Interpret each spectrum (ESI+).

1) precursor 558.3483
73.029 / 0.16 <C3H5O2+>
84.938 / 0.05
87.044 / 0.10 <C4H7O2+>
89.060 / 0.45 <C4H9O2+>
99.044 / 1.00 <C5H7O2+>
99.080 / 0.19 <C6H11O+>
117.055 / 0.11 <C5H9O3+>
133.086 / 0.19 <C6H13O3+>
153.128 / 0.06 <C10H17O+>
158.871 / 0.07
177.112 / 0.07 <C8H17O4+>
203.968 / 0.05
298.802 / 0.06
318.759 / 0.05
367.424 / 0.06
Result: Likely formula C25H48O12 ([M+NH4]+, ion C25H52NO12+). Class: Carboxylic acids and derivatives. Confidence 0.96. RT = 237 s

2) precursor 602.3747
55.019 / 0.04
66.053 / 0.03
73.029 / 0.19 <C3H5O2+>
81.070 / 0.06 <C6H9+>
84.108 / 0.04
87.044 / 0.10 <C4H7O2+>
89.060 / 0.58 <C4H9O2+>
99.044 / 1.00 <C5H7O2+>
99.080 / 0.16 <C6H11O+>
107.070 / 0.04 <C4H11O3+>
117.055 / 0.21 <C5H9O3+>
133.086 / 0.35 <C6H13O3+>
153.126 / 0.06
177.112 / 0.08 <C8H17O4+>
187.133 / 0.04 <C10H19O3+>
211.015 / 0.03
287.356 / 0.05
528.881 / 0.04
537.549 / 0.04
Result: Likely formula C27H52O13 ([M+NH4]+, ion C27H56NO13+). Confidence 0.95. RT = 240 s

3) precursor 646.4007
55.018 / 0.06 <C3H3O+>
73.029 / 0.11 <C3H5O2+>
87.044 / 0.08 <C4H7O2+>
89.060 / 0.52 <C4H9O2+>
99.044 / 1.00 <C5H7O2+>
99.080 / 0.12 <C6H11O+>
117.054 / 0.10 <C5H9O3+>
133.086 / 0.24 <C6H13O3+>
143.107 / 0.03
161.081 / 0.07 <C7H13O4+>
177.112 / 0.06 <C8H17O4+>
231.158 / 0.02
Result: Likely formula C29H56O14 ([M+NH4]+, ion C29H60NO14+). Confidence 0.97. RT = 244 s.
Chance of each structure for C29H56O14 [M+NH4]+: C#CCOCCOCCOCCOCCOCCOCCOCCOCCOCCOCCOCCOCCOCCO 0.21; not listed 0.79

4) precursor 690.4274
55.018 / 0.05 <C3H3O+>
73.029 / 0.24 <C3H5O2+>
87.044 / 0.13 <C4H7O2+>
87.876 / 0.05
89.060 / 0.71 <C4H9O2+>
99.044 / 1.00 <C5H7O2+>
99.080 / 0.19 <C6H11O+>
117.055 / 0.17 <C5H9O3+>
131.071 / 0.07 <C6H11O3+>
133.086 / 0.39 <C6H13O3+>
140.038 / 0.05
177.112 / 0.08 <C8H17O4+>
215.084 / 0.05
216.119 / 0.05
Result: Likely formula C31H60O15 ([M+NH4]+, ion C31H64NO15+). Confidence 0.97. RT = 245 s.
Chance of each structure for C31H60O15 [M+NH4]+: C#CCOCCOCCOCCOCCOCCOCCOCCOCCOCCOCCOCCOCCOCCOCCO 0.19; C=CC(=O)OCCOCCOCCOCCOCCOCCOCCOCCOCCOCCOCCOCCOCCOCC 0.06; not listed 0.75

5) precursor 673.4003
53.920 / 0.03
55.018 / 0.08 <C3H3O+>
73.028 / 0.03
87.044 / 0.08 <C4H7O2+>
89.060 / 0.58 <C4H9O2+>
99.044 / 1.00 <C5H7O2+>
99.080 / 0.14 <C6H11O+>
130.869 / 0.03
133.086 / 0.26 <C6H13O3+>
171.180 / 0.03
214.044 / 0.04
389.071 / 0.03
512.148 / 0.03
Result: Ion formula C31H61O15+; adduct and structure open. Another ion of the same compound would help confirm this. Confidence 0.90. RT = 249 s

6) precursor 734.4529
55.018 / 0.07 <C3H3O+>
73.029 / 0.08 <C3H5O2+>
81.070 / 0.03
87.044 / 0.08 <C4H7O2+>
89.060 / 0.42 <C4H9O2+>
99.044 / 1.00 <C5H7O2+>
99.081 / 0.11 <C6H11O+>
117.055 / 0.05 <C5H9O3+>
133.086 / 0.27 <C6H13O3+>
143.071 / 0.02
161.081 / 0.02
177.112 / 0.05 <C8H17O4+>
386.174 / 0.03
495.998 / 0.02
704.906 / 0.02
725.849 / 0.02
Result: Likely formula C33H64O16 ([M+NH4]+, ion C33H68NO16+). Confidence 0.94. RT = 249 s

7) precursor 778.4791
55.018 / 0.05 <C3H3O+>
73.029 / 0.03
73.065 / 0.02
81.070 / 0.03
87.044 / 0.12 <C4H7O2+>
89.060 / 0.48 <C4H9O2+>
99.044 / 1.00 <C5H7O2+>
99.081 / 0.12 <C6H11O+>
113.097 / 0.03
117.054 / 0.03
131.071 / 0.04
133.086 / 0.34 <C6H13O3+>
143.070 / 0.03
143.107 / 0.04
157.992 / 0.02
175.098 / 0.03
177.112 / 0.09 <C8H17O4+>
224.793 / 0.02
376.023 / 0.03
601.547 / 0.02
Result: Likely formula C35H68O17 ([M+NH4]+, ion C35H72NO17+). Confidence 0.98. RT = 253 s.
Chance of each structure for C35H68O17 [M+NH4]+: C#CCOCCOCCOCCOCCOCCOCCOCCOCCOCCOCCOCCOCCOCCOCCOCCOCCO 0.16; not listed 0.84

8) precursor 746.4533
64.049 / 0.05
80.003 / 0.06
81.070 / 0.12 <C6H9+>
87.044 / 0.22 <C4H7O2+>
89.060 / 1.00 <C4H9O2+>
99.044 / 0.14 <C5H7O2+>
99.080 / 0.17 <C6H11O+>
111.044 / 0.14 <C6H7O2+>
113.059 / 0.08 <C6H9O2+>
129.054 / 0.06 <C6H9O3+>
133.086 / 0.54 <C6H13O3+>
143.107 / 0.08 <C8H15O2+>
155.070 / 0.53 <C8H11O3+>
173.081 / 0.55 <C8H13O4+>
217.107 / 0.24 <C10H17O5+>
244.868 / 0.07
256.973 / 0.06
261.133 / 0.27 <C12H21O6+>
305.160 / 0.08 <C14H25O7+>
389.289 / 0.06 <C21H41O6+>
612.203 / 0.08
Result: Likely formula C34H64O16 ([M+NH4]+, ion C34H68NO16+). Confidence 0.96. RT = 276 s

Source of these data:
Source given for the study: environmental samples
MS platform: Q Exactive
Preparation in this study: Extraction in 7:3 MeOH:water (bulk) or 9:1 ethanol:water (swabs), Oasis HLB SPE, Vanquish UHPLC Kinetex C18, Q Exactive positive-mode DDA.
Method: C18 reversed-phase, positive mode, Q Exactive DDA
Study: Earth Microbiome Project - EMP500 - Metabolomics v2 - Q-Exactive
